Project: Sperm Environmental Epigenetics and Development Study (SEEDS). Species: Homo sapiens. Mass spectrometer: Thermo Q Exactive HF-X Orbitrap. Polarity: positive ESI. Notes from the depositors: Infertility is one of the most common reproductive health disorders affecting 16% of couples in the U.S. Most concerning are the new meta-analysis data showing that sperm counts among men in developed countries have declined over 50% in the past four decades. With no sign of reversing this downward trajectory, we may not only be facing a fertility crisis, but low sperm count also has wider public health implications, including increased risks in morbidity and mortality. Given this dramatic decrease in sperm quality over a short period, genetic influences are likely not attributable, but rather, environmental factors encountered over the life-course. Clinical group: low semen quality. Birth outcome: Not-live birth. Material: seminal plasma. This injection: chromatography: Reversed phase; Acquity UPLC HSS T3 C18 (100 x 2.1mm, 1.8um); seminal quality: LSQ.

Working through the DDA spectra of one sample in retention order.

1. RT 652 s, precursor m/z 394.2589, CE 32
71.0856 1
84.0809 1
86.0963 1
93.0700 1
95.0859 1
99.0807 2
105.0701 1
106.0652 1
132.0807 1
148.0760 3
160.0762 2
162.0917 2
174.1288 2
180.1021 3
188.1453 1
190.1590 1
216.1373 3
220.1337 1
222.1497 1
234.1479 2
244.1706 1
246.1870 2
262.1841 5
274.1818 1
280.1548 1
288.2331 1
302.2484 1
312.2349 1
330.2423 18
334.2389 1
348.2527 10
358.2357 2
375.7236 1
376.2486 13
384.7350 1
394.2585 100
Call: Composition C22H36NO5+; not identified further. Confidence 1.00.
Peak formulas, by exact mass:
71.0856 = C5H11+
84.0809 = C5H10N+
86.0963 = C5H12N+
93.0700 = C7H9+
95.0859 = C7H11+
99.0807 = C6H11O+
105.0701 = C8H9+
106.0652 = C7H8N+
132.0807 = C9H10N+
148.0760 = C9H10NO+
160.0762 = C10H10NO+
162.0917 = C10H12NO+
174.1288 = C12H16N+
180.1021 = C10H14NO2+
190.1590 = C13H20N+
220.1337 = C13H18NO2+ (C9H18O3 lost)
244.1706 = C16H22NO+ (C6H14O4 lost)
280.1548 = C15H22NO4+ (C7H14O lost)
288.2331 = C19H30NO+ (C3H6O4 lost)
302.2484 = C20H32NO+ (C2H4O4 lost)
330.2423 = C21H32NO2+ (CH2O2 + H2O lost)
334.2389 = C20H32NO3+ (C2H4O2 lost)
348.2527 = C21H34NO3+ (CH2O2 lost)
376.2486 = C22H34NO4+ (H2O lost)
394.2585 = C22H36NO5+ precursor

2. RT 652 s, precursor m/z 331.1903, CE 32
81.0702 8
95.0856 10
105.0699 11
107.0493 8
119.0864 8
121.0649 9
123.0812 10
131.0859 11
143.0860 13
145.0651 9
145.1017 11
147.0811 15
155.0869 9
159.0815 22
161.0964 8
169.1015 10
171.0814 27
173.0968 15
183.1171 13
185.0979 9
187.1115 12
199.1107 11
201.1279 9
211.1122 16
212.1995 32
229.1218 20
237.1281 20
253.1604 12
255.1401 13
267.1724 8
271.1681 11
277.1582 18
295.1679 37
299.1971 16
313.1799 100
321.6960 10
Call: Composition C20H27O4+; not identified further. Confidence 0.99.
Peak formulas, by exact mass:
81.0702 = C6H9+
95.0856 = C7H11+
105.0699 = C8H9+
107.0493 = C7H7O+
119.0864 = C9H11+
121.0649 = C8H9O+
123.0812 = C8H11O+
131.0859 = C10H11+
143.0860 = C11H11+ (C9H16O4 lost)
145.0651 = C10H9O+ (C10H18O3 lost)
145.1017 = C11H13+ (C9H14O4 lost)
147.0811 = C10H11O+ (C10H16O3 lost)
159.0815 = C11H11O+ (C9H16O3 lost)
161.0964 = C11H13O+ (C9H14O3 lost)
169.1015 = C13H13+ (C7H14O4 lost)
171.0814 = C12H11O+ (C8H16O3 lost)
173.0968 = C12H13O+ (C8H14O3 lost)
183.1171 = C14H15+ (C6H12O4 lost)
187.1115 = C13H15O+ (C7H12O3 lost)
201.1279 = C14H17O+ (C6H10O3 lost)
211.1122 = C15H15O+ (C5H12O3 lost)
229.1218 = C15H17O2+ (C5H10O2 lost)
237.1281 = C17H17O+ (C3H10O3 lost)
277.1582 = C20H21O+ (3 H2O lost)
313.1799 = C20H25O3+ (H2O lost)

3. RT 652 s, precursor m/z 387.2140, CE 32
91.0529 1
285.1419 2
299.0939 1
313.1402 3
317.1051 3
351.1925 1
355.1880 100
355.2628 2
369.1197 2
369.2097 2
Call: Composition C21H32NaO5+; not identified further. This ion alone may not settle the call. Confidence 0.93.
Peak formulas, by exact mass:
355.1880 = C20H28NaO4+ (CH4O lost)

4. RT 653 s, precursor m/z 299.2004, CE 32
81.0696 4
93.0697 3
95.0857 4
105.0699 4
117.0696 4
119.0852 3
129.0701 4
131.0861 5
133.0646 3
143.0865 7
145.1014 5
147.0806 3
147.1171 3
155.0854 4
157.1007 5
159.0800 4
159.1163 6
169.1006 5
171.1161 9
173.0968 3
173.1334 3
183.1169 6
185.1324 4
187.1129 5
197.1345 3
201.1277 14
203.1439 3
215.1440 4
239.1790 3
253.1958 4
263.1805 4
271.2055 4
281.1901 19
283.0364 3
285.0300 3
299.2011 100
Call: Composition C20H27O2+; not identified further. Confidence 1.00.
Structure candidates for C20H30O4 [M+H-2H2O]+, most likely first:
Prostaglandin J2, CCCCCC(O)C=CC1C(=O)C=CC1CC=CCCCC(=O)O (0.12)
not listed (0.88)
Peak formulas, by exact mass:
81.0696 = C6H9+
93.0697 = C7H9+
95.0857 = C7H11+
105.0699 = C8H9+ (C12H18O2 lost)
117.0696 = C9H9+ (C11H18O2 lost)
119.0852 = C9H11+ (C11H16O2 lost)
129.0701 = C10H9+ (C10H18O2 lost)
131.0861 = C10H11+ (C10H16O2 lost)
133.0646 = C9H9O+ (C11H18O lost)
143.0865 = C11H11+ (C9H16O2 lost)
145.1014 = C11H13+ (C9H14O2 lost)
147.0806 = C10H11O+ (C10H16O lost)
147.1171 = C11H15+ (C9H12O2 lost)
155.0854 = C12H11+ (C8H16O2 lost)
157.1007 = C12H13+ (C8H14O2 lost)
159.0800 = C11H11O+ (C9H16O lost)
159.1163 = C12H15+ (C8H12O2 lost)
169.1006 = C13H13+ (C7H14O2 lost)
171.1161 = C13H15+ (C7H12O2 lost)
173.0968 = C12H13O+ (C8H14O lost)
173.1334 = C13H17+ (C7H10O2 lost)
183.1169 = C14H15+ (C6H12O2 lost)
185.1324 = C14H17+ (C6H10O2 lost)
201.1277 = C14H17O+ (C6H10O lost)
203.1439 = C14H19O+ (C6H8O lost)
215.1440 = C15H19O+ (C5H8O lost)
239.1790 = C18H23+ (C2H4O2 lost)
253.1958 = C19H25+ (CH2O2 lost)
263.1805 = C20H23+ (2 H2O lost)
271.2055 = C19H27O+ (CO lost)
281.1901 = C20H25O+ (H2O lost)
299.2011 = C20H27O2+ precursor

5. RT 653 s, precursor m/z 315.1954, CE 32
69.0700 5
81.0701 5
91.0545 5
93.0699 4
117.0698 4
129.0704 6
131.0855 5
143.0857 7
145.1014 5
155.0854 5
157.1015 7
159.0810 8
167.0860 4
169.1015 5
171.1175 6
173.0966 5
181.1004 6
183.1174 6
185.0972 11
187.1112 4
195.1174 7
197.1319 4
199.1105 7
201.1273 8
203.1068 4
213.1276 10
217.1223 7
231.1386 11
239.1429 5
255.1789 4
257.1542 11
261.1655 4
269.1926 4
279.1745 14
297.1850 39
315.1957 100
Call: Composition C20H27O3+; not identified further. Confidence 1.00.
Peak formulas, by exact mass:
69.0700 = C5H9+
81.0701 = C6H9+
91.0545 = C7H7+
93.0699 = C7H9+
117.0698 = C9H9+ (C11H18O3 lost)
129.0704 = C10H9+ (C10H18O3 lost)
131.0855 = C10H11+ (C10H16O3 lost)
143.0857 = C11H11+ (C9H16O3 lost)
145.1014 = C11H13+ (C9H14O3 lost)
155.0854 = C12H11+ (C8H16O3 lost)
157.1015 = C12H13+ (C8H14O3 lost)
159.0810 = C11H11O+ (C9H16O2 lost)
167.0860 = C13H11+ (C7H16O3 lost)
169.1015 = C13H13+ (C7H14O3 lost)
171.1175 = C13H15+ (C7H12O3 lost)
173.0966 = C12H13O+ (C8H14O2 lost)
181.1004 = C14H13+ (C6H14O3 lost)
183.1174 = C14H15+ (C6H12O3 lost)
185.0972 = C13H13O+ (C7H14O2 lost)
187.1112 = C13H15O+ (C7H12O2 lost)
195.1174 = C15H15+ (C5H12O3 lost)
197.1319 = C15H17+ (C5H10O3 lost)
201.1273 = C14H17O+ (C6H10O2 lost)
203.1068 = C13H15O2+ (C7H12O lost)
213.1276 = C15H17O+ (C5H10O2 lost)
217.1223 = C14H17O2+ (C6H10O lost)
231.1386 = C15H19O2+ (C5H8O lost)
239.1429 = C17H19O+ (C3H8O2 lost)
257.1542 = C17H21O2+ (C3H6O lost)
279.1745 = C20H23O+ (2 H2O lost)
297.1850 = C20H25O2+ (H2O lost)
315.1957 = C20H27O3+ precursor

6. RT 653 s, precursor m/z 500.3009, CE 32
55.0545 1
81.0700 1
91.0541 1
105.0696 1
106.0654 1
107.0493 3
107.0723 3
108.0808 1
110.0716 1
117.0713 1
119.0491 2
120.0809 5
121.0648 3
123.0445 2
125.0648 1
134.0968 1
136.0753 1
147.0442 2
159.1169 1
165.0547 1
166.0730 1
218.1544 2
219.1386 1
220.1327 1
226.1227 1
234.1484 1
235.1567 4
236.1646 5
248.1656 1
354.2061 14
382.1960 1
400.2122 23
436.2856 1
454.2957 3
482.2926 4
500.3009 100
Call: Composition C29H42NO6+; not identified further. Class: Carboxylic acids and derivatives. Confidence 0.97.
Peak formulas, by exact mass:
91.0541 = C7H7+
105.0696 = C8H9+
106.0654 = C7H8N+
107.0493 = C7H7O+
107.0723 = C7H9N+•
108.0808 = C7H10N+
119.0491 = C8H7O+
120.0809 = C8H10N+
121.0648 = C8H9O+
123.0445 = C7H7O2+
136.0753 = C8H10NO+
147.0442 = C9H7O2+
165.0547 = C9H9O3+
218.1544 = C14H20NO+
234.1484 = C14H20NO2+
235.1567 = C14H21NO2+•
236.1646 = C14H22NO2+
248.1656 = C15H22NO2+
354.2061 = C22H28NO3+ (C7H14O3 lost)
400.2122 = C23H30NO5+ (C6H12O lost)
436.2856 = C28H38NO3+ (CH2O2 + H2O lost)
454.2957 = C28H40NO4+ (CH2O2 lost)
500.3009 = C29H42NO6+ precursor

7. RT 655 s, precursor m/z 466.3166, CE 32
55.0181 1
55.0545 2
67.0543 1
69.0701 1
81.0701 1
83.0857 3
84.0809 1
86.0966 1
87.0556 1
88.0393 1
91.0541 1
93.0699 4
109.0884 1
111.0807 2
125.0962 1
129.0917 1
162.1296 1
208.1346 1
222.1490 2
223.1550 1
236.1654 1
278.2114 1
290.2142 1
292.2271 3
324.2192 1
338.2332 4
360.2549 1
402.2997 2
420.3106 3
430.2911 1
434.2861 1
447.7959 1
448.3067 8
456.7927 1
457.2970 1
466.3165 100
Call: Composition C26H44NO6+; not identified further. Confidence 0.96.
Peak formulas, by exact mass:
55.0181 = C3H3O+
55.0545 = C4H7+
67.0543 = C5H7+
69.0701 = C5H9+
81.0701 = C6H9+
83.0857 = C6H11+
84.0809 = C5H10N+
86.0966 = C5H12N+
88.0393 = C3H6NO2+
91.0541 = C7H7+
93.0699 = C7H9+
111.0807 = C7H11O+
125.0962 = C8H13O+
129.0917 = C7H13O2+
222.1490 = C13H20NO2+
236.1654 = C14H22NO2+
278.2114 = C17H28NO2+ (C9H16O4 lost)
292.2271 = C18H30NO2+ (C8H14O4 lost)
338.2332 = C19H32NO4+ (C7H12O2 lost)
360.2549 = C22H34NO3+ (C4H10O3 lost)
402.2997 = C25H40NO3+ (CH2O2 + H2O lost)
420.3106 = C25H42NO4+ (CH2O2 lost)
448.3067 = C26H42NO5+ (H2O lost)
466.3165 = C26H44NO6+ precursor

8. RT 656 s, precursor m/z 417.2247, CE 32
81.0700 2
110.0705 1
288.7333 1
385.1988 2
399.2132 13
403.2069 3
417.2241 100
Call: Likely formula C22H34O6 ([M+Na]+, ion C22H34NaO6+). Confidence 0.98.
Peak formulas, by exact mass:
81.0700 = C6H9+
385.1988 = C21H30NaO5+ (CH4O lost)
399.2132 = C22H32NaO5+ (H2O lost)
417.2241 = C22H34NaO6+ precursor

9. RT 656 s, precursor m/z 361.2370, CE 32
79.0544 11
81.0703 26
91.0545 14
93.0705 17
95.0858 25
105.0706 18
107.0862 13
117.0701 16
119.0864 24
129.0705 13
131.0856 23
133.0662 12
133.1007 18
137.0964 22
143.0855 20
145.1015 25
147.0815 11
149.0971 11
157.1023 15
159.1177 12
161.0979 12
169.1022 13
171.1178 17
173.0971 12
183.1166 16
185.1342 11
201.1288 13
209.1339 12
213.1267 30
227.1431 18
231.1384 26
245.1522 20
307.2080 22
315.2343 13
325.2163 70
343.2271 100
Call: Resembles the [M+H-H2O]+ spectrum of Prostaglandin A1 (CCCCCC(O)C=CC1C=CC(=O)C1CCCCCCC(=O)O, m/z 319.2268); the precursor differs by +C2H2O. 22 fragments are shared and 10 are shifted. That gives C22H33O4+. The link is tentative.
Peak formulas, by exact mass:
79.0544 = C6H7+
81.0703 = C6H9+
91.0545 = C7H7+
93.0705 = C7H9+
95.0858 = C7H11+
105.0706 = C8H9+
107.0862 = C8H11+
117.0701 = C9H9+
119.0864 = C9H11+
129.0705 = C10H9+
131.0856 = C10H11+
133.1007 = C10H13+
137.0964 = C9H13O+
143.0855 = C11H11+
145.1015 = C11H13+
147.0815 = C10H11O+
149.0971 = C10H13O+
157.1023 = C12H13+
159.1177 = C12H15+
171.1178 = C13H15+ (C9H18O4 lost)
173.0971 = C12H13O+ (C10H20O3 lost)
213.1267 = C15H17O+ (C7H16O3 lost)
227.1431 = C16H19O+ (C6H14O3 lost)
231.1384 = C15H19O2+ (C7H14O2 lost)
325.2163 = C22H29O2+ (2 H2O lost)
343.2271 = C22H31O3+ (H2O lost)

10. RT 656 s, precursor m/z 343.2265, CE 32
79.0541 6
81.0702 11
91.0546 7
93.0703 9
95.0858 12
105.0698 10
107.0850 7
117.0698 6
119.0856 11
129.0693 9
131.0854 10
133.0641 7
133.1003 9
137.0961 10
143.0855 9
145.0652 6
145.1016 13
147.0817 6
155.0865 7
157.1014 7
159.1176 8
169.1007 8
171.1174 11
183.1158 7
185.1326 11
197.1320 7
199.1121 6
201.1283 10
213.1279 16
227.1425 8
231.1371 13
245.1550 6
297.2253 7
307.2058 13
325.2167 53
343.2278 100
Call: Composition C22H31O3+; not identified further. Confidence 1.00. Co-elutes with 9, which gives this ion as a fragment: possibly formed in the source.
Peak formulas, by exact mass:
79.0541 = C6H7+
81.0702 = C6H9+
91.0546 = C7H7+
93.0703 = C7H9+
95.0858 = C7H11+
105.0698 = C8H9+
107.0850 = C8H11+
117.0698 = C9H9+
119.0856 = C9H11+
129.0693 = C10H9+
131.0854 = C10H11+
133.0641 = C9H9O+
133.1003 = C10H13+
137.0961 = C9H13O+
143.0855 = C11H11+
145.0652 = C10H9O+ (C12H22O2 lost)
145.1016 = C11H13+ (C11H18O3 lost)
155.0865 = C12H11+ (C10H20O3 lost)
157.1014 = C12H13+ (C10H18O3 lost)
159.1176 = C12H15+ (C10H16O3 lost)
169.1007 = C13H13+ (C9H18O3 lost)
171.1174 = C13H15+ (C9H16O3 lost)
185.1326 = C14H17+ (C8H14O3 lost)
197.1320 = C15H17+ (C7H14O3 lost)
199.1121 = C14H15O+ (C8H16O2 lost)
201.1283 = C14H17O+ (C8H14O2 lost)
213.1279 = C15H17O+ (C7H14O2 lost)
227.1425 = C16H19O+ (C6H12O2 lost)
307.2058 = C22H27O+ (2 H2O lost)
325.2167 = C22H29O2+ (H2O lost)
343.2278 = C22H31O3+ precursor

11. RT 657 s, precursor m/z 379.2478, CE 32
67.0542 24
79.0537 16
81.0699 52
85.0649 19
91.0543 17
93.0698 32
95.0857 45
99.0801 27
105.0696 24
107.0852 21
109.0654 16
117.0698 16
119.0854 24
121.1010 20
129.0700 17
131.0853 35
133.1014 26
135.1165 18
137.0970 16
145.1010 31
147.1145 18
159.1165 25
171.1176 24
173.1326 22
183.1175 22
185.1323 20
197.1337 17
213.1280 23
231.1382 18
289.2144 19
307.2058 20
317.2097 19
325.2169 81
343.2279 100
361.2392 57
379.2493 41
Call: Composition C22H35O5+; not identified further. Confidence 0.99.
Peak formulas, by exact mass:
67.0542 = C5H7+
79.0537 = C6H7+
81.0699 = C6H9+
85.0649 = C5H9O+
91.0543 = C7H7+
93.0698 = C7H9+
95.0857 = C7H11+
99.0801 = C6H11O+
105.0696 = C8H9+
107.0852 = C8H11+
109.0654 = C7H9O+
117.0698 = C9H9+
119.0854 = C9H11+
121.1010 = C9H13+
129.0700 = C10H9+
131.0853 = C10H11+
133.1014 = C10H13+
135.1165 = C10H15+
137.0970 = C9H13O+
145.1010 = C11H13+
159.1165 = C12H15+
171.1176 = C13H15+
173.1326 = C13H17+
183.1175 = C14H15+ (C8H20O5 lost)
185.1323 = C14H17+ (C8H18O5 lost)
197.1337 = C15H17+ (C7H18O5 lost)
231.1382 = C15H19O2+ (C7H16O3 lost)
307.2058 = C22H27O+ (H8O4 lost)
325.2169 = C22H29O2+ (3 H2O lost)
343.2279 = C22H31O3+ (2 H2O lost)
379.2493 = C22H35O5+ precursor

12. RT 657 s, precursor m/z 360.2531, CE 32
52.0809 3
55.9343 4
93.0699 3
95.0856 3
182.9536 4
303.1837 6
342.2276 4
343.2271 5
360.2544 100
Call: Composition C22H34NO3+; not identified further. Confidence 0.96.
Peak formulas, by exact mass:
93.0699 = C7H9+
95.0856 = C7H11+
303.1837 = C18H25NO3+•
343.2271 = C22H31O3+ (NH3 lost)
360.2544 = C22H34NO3+ precursor

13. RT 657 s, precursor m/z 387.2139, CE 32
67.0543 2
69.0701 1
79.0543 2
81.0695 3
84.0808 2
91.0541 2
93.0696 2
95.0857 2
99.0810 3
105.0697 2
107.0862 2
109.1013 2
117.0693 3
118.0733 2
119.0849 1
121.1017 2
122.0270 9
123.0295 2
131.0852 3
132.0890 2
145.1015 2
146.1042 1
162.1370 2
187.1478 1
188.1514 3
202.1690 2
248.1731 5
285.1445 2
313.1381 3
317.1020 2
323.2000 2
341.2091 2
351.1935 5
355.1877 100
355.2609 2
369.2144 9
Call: Composition C21H32NaO5+; not identified further. This ion alone may not settle the call. Confidence 0.93.
Peak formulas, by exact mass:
355.1877 = C20H28NaO4+ (CH4O lost)

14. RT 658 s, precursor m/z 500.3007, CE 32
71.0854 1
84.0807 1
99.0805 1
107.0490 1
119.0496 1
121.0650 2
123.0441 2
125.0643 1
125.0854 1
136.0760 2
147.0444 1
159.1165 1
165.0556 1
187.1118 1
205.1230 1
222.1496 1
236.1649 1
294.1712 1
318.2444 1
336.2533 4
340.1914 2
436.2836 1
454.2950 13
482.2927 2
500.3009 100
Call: Composition C29H42NO6+; not identified further. Class: Carboxylic acids and derivatives. Confidence 0.99.
Peak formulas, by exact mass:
71.0854 = C5H11+
84.0807 = C5H10N+
99.0805 = C6H11O+
107.0490 = C7H7O+
119.0496 = C8H7O+
121.0650 = C8H9O+
123.0441 = C7H7O2+
136.0760 = C8H10NO+
147.0444 = C9H7O2+
159.1165 = C12H15+
165.0556 = C9H9O3+
187.1118 = C13H15O+
205.1230 = C13H17O2+
222.1496 = C13H20NO2+
236.1649 = C14H22NO2+
294.1712 = C16H24NO4+
336.2533 = C20H34NO3+ (C9H8O3 lost)
340.1914 = C21H26NO3+ (C8H16O3 lost)
436.2836 = C28H38NO3+ (CH2O2 + H2O lost)
454.2950 = C28H40NO4+ (CH2O2 lost)
500.3009 = C29H42NO6+ precursor

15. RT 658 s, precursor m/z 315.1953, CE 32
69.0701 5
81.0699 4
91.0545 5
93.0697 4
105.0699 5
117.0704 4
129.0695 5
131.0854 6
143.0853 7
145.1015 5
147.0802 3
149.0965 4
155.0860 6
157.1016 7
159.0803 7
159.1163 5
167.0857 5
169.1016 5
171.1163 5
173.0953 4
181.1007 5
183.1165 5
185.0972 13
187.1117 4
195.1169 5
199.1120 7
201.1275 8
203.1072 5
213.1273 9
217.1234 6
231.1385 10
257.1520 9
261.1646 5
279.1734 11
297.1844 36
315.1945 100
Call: Composition C20H27O3+; not identified further. Confidence 1.00.
Structure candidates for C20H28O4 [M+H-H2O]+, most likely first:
PGB3 (LMFA03010141), CCC=CCC(O)C=CC1=C(CC=CCCCC(=O)O)C(=O)CC1 (0.15)
not listed (0.85)
Peak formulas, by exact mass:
69.0701 = C5H9+
81.0699 = C6H9+
91.0545 = C7H7+
93.0697 = C7H9+
105.0699 = C8H9+
117.0704 = C9H9+ (C11H18O3 lost)
129.0695 = C10H9+ (C10H18O3 lost)
131.0854 = C10H11+ (C10H16O3 lost)
143.0853 = C11H11+ (C9H16O3 lost)
145.1015 = C11H13+ (C9H14O3 lost)
147.0802 = C10H11O+ (C10H16O2 lost)
149.0965 = C10H13O+ (C10H14O2 lost)
155.0860 = C12H11+ (C8H16O3 lost)
157.1016 = C12H13+ (C8H14O3 lost)
159.0803 = C11H11O+ (C9H16O2 lost)
159.1163 = C12H15+ (C8H12O3 lost)
167.0857 = C13H11+ (C7H16O3 lost)
169.1016 = C13H13+ (C7H14O3 lost)
171.1163 = C13H15+ (C7H12O3 lost)
173.0953 = C12H13O+ (C8H14O2 lost)
181.1007 = C14H13+ (C6H14O3 lost)
183.1165 = C14H15+ (C6H12O3 lost)
185.0972 = C13H13O+ (C7H14O2 lost)
187.1117 = C13H15O+ (C7H12O2 lost)
195.1169 = C15H15+ (C5H12O3 lost)
199.1120 = C14H15O+ (C6H12O2 lost)
201.1275 = C14H17O+ (C6H10O2 lost)
203.1072 = C13H15O2+ (C7H12O lost)
213.1273 = C15H17O+ (C5H10O2 lost)
217.1234 = C14H17O2+ (C6H10O lost)
231.1385 = C15H19O2+ (C5H8O lost)
261.1646 = C20H21+ (3 H2O lost)
297.1844 = C20H25O2+ (H2O lost)
315.1945 = C20H27O3+ precursor

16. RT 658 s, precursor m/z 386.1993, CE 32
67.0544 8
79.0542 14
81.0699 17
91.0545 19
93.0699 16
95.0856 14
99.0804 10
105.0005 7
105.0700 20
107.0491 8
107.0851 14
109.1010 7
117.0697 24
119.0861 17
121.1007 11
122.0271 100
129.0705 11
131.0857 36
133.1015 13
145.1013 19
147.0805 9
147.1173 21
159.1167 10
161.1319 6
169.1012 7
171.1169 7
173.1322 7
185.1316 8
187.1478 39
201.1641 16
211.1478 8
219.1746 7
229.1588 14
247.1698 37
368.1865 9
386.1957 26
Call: Likely formula C19H31NO5S ([M+H]+, ion C19H32NO5S+). Confidence 0.81.
Structure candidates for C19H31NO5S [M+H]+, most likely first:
CC1CCCC=CC2CCCC2C(O)C(SCC(N)C(=O)O)CC(=O)O1 (in silico) (0.13)
not listed (0.87)
Peak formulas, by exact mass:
67.0544 = C5H7+
79.0542 = C6H7+
81.0699 = C6H9+
91.0545 = C7H7+
93.0699 = C7H9+
95.0856 = C7H11+
99.0804 = C6H11O+
105.0005 = C3H5O2S+
105.0700 = C8H9+
107.0491 = C7H7O+
107.0851 = C8H11+
109.1010 = C8H13+
117.0697 = C9H9+
119.0861 = C9H11+
121.1007 = C9H13+
122.0271 = C3H8NO2S+
129.0705 = C10H9+
131.0857 = C10H11+
133.1015 = C10H13+
145.1013 = C11H13+
147.0805 = C10H11O+
147.1173 = C11H15+
159.1167 = C12H15+
161.1319 = C12H17+
169.1012 = C13H13+
171.1169 = C13H15+
173.1322 = C13H17+
187.1478 = C14H19+ (C5H13NO5S lost)
201.1641 = C15H21+ (C4H11NO5S lost)
211.1478 = C16H19+ (C3H13NO5S lost)
219.1746 = C15H23O+ (C4H9NO4S lost)
229.1588 = C16H21O+ (C3H11NO4S lost)
247.1698 = C16H23O2+ (C3H9NO3S lost)
386.1957 = C19H32NO5S+ precursor

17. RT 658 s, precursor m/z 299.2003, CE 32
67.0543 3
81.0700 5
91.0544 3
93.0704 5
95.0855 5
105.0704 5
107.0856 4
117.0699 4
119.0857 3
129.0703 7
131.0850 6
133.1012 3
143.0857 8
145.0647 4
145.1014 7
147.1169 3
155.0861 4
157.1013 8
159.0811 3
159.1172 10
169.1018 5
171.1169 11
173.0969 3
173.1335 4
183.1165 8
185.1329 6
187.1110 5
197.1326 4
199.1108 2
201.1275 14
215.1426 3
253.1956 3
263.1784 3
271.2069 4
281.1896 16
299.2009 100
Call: Composition C20H27O2+; not identified further. Confidence 1.00.
Peak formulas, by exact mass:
67.0543 = C5H7+
81.0700 = C6H9+
91.0544 = C7H7+
93.0704 = C7H9+
95.0855 = C7H11+
105.0704 = C8H9+ (C12H18O2 lost)
107.0856 = C8H11+ (C12H16O2 lost)
117.0699 = C9H9+ (C11H18O2 lost)
119.0857 = C9H11+ (C11H16O2 lost)
129.0703 = C10H9+ (C10H18O2 lost)
131.0850 = C10H11+ (C10H16O2 lost)
133.1012 = C10H13+ (C10H14O2 lost)
143.0857 = C11H11+ (C9H16O2 lost)
145.0647 = C10H9O+ (C10H18O lost)
145.1014 = C11H13+ (C9H14O2 lost)
147.1169 = C11H15+ (C9H12O2 lost)
155.0861 = C12H11+ (C8H16O2 lost)
157.1013 = C12H13+ (C8H14O2 lost)
159.0811 = C11H11O+ (C9H16O lost)
159.1172 = C12H15+ (C8H12O2 lost)
169.1018 = C13H13+ (C7H14O2 lost)
171.1169 = C13H15+ (C7H12O2 lost)
173.0969 = C12H13O+ (C8H14O lost)
173.1335 = C13H17+ (C7H10O2 lost)
183.1165 = C14H15+ (C6H12O2 lost)
185.1329 = C14H17+ (C6H10O2 lost)
187.1110 = C13H15O+ (C7H12O lost)
197.1326 = C15H17+ (C5H10O2 lost)
201.1275 = C14H17O+ (C6H10O lost)
215.1426 = C15H19O+ (C5H8O lost)
253.1956 = C19H25+ (CH2O2 lost)
281.1896 = C20H25O+ (H2O lost)
299.2009 = C20H27O2+ precursor

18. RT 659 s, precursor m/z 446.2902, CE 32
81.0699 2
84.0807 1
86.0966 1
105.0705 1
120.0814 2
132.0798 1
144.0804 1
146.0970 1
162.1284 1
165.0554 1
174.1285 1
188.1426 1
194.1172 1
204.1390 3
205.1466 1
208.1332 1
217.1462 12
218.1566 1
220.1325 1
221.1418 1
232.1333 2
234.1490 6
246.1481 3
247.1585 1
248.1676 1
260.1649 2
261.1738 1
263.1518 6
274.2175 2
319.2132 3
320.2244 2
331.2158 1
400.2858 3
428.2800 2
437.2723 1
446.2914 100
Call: Composition C26H40NO5+; not identified further. Confidence 0.91.
Peak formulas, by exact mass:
81.0699 = C6H9+
84.0807 = C5H10N+
86.0966 = C5H12N+
105.0705 = C8H9+
120.0814 = C8H10N+
144.0804 = C10H10N+
146.0970 = C10H12N+
162.1284 = C11H16N+
165.0554 = C9H9O3+
174.1285 = C12H16N+
188.1426 = C13H18N+
194.1172 = C11H16NO2+
204.1390 = C13H18NO+
208.1332 = C12H18NO2+
217.1462 = C14H19NO+•
220.1325 = C13H18NO2+
221.1418 = C13H19NO2+•
232.1333 = C14H18NO2+
234.1490 = C14H20NO2+
246.1481 = C15H20NO2+
260.1649 = C16H22NO2+ (C10H18O3 lost)
263.1518 = C15H21NO3+•
274.2175 = C18H28NO+ (C8H12O4 lost)
400.2858 = C25H38NO3+ (CH2O2 lost)
428.2800 = C26H38NO4+ (H2O lost)
446.2914 = C26H40NO5+ precursor
